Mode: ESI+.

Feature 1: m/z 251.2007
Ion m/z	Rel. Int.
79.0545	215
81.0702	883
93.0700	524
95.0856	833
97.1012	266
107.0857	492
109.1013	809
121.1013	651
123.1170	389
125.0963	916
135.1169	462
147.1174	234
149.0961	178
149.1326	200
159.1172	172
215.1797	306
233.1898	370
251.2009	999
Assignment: Ion formula C16H27O2+; adduct and structure open. Elutes at 583 s.

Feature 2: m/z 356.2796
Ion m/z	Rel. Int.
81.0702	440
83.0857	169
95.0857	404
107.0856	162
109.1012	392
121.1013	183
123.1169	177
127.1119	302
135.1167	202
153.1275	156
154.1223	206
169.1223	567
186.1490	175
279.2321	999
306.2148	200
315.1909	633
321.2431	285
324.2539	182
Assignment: Ion formula C20H38NO4+; adduct and structure open. Elutes at 592 s.

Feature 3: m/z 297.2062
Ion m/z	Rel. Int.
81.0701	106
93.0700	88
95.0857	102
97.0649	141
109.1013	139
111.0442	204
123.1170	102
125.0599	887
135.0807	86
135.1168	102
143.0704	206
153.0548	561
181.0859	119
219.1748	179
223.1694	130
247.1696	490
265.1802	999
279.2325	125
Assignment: Ion formula C17H29O4+; adduct and structure open. Elutes at 591 s.

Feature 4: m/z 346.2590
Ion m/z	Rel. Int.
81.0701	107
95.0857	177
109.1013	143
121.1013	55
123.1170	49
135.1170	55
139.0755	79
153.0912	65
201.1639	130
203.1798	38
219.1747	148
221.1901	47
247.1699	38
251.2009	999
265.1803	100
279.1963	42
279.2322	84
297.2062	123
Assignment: Ion formula C18H36NO5+; adduct and structure open. Elutes at 590 s.

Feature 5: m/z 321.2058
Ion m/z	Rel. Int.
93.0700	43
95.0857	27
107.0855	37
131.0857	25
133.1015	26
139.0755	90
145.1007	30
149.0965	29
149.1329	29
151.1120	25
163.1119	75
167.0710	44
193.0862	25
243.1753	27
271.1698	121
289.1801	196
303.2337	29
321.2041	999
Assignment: Unassigned. Elutes at 587 s.

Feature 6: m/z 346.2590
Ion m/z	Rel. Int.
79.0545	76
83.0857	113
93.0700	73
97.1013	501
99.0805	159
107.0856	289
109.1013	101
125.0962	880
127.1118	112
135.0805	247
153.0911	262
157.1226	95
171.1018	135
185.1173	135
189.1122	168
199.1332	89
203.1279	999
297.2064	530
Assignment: Ion formula C18H36NO5+; adduct and structure open. Elutes at 616 s.

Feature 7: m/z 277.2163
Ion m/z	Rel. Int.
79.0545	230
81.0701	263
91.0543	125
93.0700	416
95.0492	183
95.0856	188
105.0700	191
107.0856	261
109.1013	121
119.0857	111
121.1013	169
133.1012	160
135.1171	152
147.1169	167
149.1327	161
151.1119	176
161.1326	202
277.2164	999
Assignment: Ion formula C18H29O2+; adduct and structure open. Elutes at 606 s.

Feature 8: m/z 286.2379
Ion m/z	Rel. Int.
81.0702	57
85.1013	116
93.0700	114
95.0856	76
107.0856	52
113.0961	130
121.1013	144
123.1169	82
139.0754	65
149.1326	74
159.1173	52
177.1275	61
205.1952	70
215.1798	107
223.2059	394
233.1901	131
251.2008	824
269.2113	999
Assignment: Ion formula C16H32NO3+; adduct and structure open. Elutes at 583 s.

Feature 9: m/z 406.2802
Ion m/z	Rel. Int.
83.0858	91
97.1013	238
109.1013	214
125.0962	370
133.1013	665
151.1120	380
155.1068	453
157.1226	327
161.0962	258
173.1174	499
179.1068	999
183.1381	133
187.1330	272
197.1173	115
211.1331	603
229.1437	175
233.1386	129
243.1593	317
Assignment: C20H40NO7+; most likely C20H36O7 as [M+NH4]+. No structure assigned. Class: Fatty Acyls. Elutes at 591 s.

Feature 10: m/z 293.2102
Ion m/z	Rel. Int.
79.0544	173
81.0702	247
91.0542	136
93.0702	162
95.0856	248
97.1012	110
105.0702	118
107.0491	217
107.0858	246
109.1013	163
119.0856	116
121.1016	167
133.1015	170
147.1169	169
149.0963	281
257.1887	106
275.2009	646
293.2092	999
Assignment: Unassigned. Elutes at 593 s.

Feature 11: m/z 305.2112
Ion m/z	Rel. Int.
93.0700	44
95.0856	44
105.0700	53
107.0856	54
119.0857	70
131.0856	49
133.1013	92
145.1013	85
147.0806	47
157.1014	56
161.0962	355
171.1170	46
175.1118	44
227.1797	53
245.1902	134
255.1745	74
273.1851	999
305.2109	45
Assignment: Ion formula C19H29O3+; adduct and structure open. Elutes at 611 s.

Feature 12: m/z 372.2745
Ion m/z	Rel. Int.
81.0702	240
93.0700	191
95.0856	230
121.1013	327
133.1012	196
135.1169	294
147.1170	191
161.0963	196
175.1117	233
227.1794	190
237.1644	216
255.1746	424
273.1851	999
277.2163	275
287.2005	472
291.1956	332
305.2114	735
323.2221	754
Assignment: C20H38NO5+; most likely C20H34O5 as [M+NH4]+. No structure assigned. Elutes at 616 s.

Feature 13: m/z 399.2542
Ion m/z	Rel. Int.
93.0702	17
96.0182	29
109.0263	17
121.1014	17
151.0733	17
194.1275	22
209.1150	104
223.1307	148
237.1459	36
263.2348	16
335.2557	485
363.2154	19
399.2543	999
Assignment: No confident match or formula. Elutes at 595 s.

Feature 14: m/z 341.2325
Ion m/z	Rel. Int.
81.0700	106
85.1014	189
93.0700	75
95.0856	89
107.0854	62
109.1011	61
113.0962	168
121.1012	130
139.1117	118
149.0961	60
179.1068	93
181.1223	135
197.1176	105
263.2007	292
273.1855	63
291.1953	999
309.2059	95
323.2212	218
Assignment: Ion formula C19H33O5+; adduct and structure open. Elutes at 594 s.

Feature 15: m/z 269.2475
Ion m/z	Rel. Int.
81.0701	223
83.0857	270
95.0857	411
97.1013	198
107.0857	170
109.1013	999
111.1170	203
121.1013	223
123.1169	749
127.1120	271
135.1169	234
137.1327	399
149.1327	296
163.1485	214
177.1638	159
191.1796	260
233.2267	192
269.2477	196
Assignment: C17H33O2+; most likely C17H32O2 as [M+H]+. No structure assigned. Elutes at 610 s.

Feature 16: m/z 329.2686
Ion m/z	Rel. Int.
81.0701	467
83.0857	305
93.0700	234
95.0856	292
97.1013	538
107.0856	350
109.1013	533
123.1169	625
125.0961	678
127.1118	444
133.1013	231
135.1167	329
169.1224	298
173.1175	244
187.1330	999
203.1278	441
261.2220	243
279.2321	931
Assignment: C19H37O4+; most likely C19H36O4 as [M+H]+. No structure assigned. Elutes at 619 s.

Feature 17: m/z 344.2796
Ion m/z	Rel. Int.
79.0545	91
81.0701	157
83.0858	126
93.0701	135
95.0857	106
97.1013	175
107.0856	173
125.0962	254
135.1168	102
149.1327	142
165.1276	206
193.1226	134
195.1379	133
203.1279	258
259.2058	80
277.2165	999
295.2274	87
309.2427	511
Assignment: Ion formula C19H38NO4+; adduct and structure open. Elutes at 612 s.

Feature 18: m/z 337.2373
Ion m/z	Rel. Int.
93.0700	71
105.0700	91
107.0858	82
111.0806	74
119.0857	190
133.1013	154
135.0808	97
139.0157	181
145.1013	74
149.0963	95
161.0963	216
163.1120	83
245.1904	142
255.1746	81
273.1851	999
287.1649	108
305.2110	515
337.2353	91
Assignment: C20H33O4+; most likely C20H32O4 as [M+H]+. No structure assigned. Elutes at 590 s.

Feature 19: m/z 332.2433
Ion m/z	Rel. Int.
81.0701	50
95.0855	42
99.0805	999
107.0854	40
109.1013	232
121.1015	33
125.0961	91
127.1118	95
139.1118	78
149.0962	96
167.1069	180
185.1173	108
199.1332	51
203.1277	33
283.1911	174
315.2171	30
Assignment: Ion formula C17H34NO5+; adduct and structure open. Elutes at 601 s.

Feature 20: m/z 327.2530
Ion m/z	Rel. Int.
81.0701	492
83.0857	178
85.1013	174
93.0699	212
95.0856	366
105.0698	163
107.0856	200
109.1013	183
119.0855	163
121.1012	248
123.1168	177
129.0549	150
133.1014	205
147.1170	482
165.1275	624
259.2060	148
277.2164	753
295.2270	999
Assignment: C19H35O4+; most likely C19H34O4 as [M+H]+. No structure assigned. Class: Fatty Acyls. Elutes at 596 s.
Chance of each structure for C19H34O4 [M+H]+: methyl 9,12-dioxooctadecanoate, CCCCCCC(=O)CCC(=O)CCCCCCCC(=O)OC: 22%; methyl 8,11-dioxooctadecanoate, CCCCCCCC(=O)CCC(=O)CCCCCCC(=O)OC: 3%; not listed: 75%

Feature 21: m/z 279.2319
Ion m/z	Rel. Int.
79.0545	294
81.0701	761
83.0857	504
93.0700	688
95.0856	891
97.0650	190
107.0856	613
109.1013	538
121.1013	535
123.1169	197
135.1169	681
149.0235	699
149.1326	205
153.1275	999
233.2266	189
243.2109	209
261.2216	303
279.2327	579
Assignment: Ion formula C18H31O2+; adduct and structure open. Possibly formed in the source. Elutes at 619 s.

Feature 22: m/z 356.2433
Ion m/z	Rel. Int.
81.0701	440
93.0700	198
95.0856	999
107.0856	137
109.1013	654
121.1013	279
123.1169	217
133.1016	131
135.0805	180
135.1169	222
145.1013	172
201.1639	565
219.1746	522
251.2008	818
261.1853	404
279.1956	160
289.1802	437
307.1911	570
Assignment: Ion formula C19H34NO5+; adduct and structure open. Elutes at 580 s.

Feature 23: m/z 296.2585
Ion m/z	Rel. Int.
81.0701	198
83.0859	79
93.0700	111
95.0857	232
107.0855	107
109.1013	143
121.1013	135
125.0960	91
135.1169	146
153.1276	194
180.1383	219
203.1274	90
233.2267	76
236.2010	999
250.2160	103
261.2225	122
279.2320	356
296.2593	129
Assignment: Ion formula C18H34NO2+; adduct and structure open. Elutes at 589 s.

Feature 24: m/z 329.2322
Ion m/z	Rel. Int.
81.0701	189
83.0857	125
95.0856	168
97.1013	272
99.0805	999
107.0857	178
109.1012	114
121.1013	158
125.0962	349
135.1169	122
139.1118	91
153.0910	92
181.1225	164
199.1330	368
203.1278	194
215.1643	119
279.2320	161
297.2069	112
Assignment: C18H33O5+; most likely C18H32O5 as [M+H]+. No structure assigned. Elutes at 615 s.

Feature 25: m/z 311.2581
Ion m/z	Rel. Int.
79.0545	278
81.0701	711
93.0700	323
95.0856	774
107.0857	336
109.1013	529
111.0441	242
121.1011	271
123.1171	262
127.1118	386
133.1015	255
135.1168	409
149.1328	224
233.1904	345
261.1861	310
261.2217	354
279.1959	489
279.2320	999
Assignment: Ion formula C19H35O3+; adduct and structure open. Elutes at 602 s.

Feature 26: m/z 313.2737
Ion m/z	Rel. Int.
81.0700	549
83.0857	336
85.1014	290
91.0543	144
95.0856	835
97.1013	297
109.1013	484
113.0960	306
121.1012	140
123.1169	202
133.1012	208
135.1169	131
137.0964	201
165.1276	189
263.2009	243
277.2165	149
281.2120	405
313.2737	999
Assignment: Ion formula C19H37O3+; adduct and structure open. Elutes at 607 s.

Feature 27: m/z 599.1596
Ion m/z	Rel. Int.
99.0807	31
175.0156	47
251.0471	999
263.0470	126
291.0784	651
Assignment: Ion formula C30H33O9P2+; adduct and structure open. Class: Organic phosphoric acids and derivatives. Elutes at 615 s.

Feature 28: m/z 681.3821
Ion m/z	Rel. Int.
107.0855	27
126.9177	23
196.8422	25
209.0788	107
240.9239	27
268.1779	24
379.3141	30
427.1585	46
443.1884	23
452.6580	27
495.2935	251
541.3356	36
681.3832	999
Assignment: No annotation. Elutes at 607 s.

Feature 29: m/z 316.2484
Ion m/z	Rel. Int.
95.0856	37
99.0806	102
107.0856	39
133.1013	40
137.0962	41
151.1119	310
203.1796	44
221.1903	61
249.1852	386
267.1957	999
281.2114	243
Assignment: Ion formula C17H34NO4+; adduct and structure open. Elutes at 587 s.

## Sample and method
Source given for the study: environmental samples
Preparation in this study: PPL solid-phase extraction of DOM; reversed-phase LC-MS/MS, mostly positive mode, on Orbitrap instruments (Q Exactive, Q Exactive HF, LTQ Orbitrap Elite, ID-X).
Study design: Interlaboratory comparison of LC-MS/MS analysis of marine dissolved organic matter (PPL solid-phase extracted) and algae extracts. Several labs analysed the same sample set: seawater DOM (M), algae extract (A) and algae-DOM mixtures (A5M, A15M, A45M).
Method: laboratory 1
Material: algae extract
Extract: PPL solid-phase extraction
Study: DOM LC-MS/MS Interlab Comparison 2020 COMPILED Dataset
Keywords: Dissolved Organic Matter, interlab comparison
